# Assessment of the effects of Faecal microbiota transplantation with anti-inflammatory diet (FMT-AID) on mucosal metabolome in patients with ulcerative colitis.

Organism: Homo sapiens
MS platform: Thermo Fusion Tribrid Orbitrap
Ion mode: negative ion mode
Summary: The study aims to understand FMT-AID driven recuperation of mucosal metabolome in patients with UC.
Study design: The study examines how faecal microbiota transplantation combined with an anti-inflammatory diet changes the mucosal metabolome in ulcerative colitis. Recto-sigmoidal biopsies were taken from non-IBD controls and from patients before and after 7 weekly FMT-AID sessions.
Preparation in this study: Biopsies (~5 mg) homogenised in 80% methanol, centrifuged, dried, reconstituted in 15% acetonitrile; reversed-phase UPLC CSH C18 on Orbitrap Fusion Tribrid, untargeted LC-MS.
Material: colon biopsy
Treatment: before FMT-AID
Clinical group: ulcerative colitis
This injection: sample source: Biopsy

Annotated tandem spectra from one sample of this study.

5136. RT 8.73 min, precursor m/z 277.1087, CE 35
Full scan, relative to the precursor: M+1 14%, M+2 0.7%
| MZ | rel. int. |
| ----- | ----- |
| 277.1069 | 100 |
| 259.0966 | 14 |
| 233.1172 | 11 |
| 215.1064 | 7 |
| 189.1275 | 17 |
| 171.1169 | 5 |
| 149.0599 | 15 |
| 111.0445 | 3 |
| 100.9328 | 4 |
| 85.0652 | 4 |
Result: Likely formula C15H18O5 ([M-H]-, ion C15H17O5-). (p = 0.98).
Peak assignments: 277.1069: C15H17O5- precursor | 259.0966: C15H15O4- | 233.1172: C14H17O3- | 215.1064: C14H15O2- | 189.1275: C13H17O- | 171.1169: C13H15- | 149.0599: C9H9O2- | 111.0445: C6H7O2- | 85.0652: C5H9O-

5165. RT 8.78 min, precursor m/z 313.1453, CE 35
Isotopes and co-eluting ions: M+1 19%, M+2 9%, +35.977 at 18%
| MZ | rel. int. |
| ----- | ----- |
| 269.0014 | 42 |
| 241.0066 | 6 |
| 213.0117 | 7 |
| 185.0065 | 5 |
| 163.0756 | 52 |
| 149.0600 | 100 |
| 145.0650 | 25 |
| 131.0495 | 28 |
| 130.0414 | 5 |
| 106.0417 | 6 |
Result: Ion formula C19H21O4-; adduct and structure open. (p = 0.91).
Peak assignments: 163.0756: C10H11O2- | 149.0600: C9H9O2- | 145.0650: C10H9O- | 131.0495: C9H7O-

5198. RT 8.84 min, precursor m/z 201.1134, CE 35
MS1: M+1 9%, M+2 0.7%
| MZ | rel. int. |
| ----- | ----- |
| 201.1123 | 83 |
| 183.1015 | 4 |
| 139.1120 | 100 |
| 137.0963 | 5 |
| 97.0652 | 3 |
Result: Likely formula C10H18O4 ([M-H]-, ion C10H17O4-). Likely class: Fatty Acyls. (p = 1.00).
Peak assignments: 201.1123: C10H17O4- precursor | 139.1120: C9H15O- | 137.0963: C9H13O-
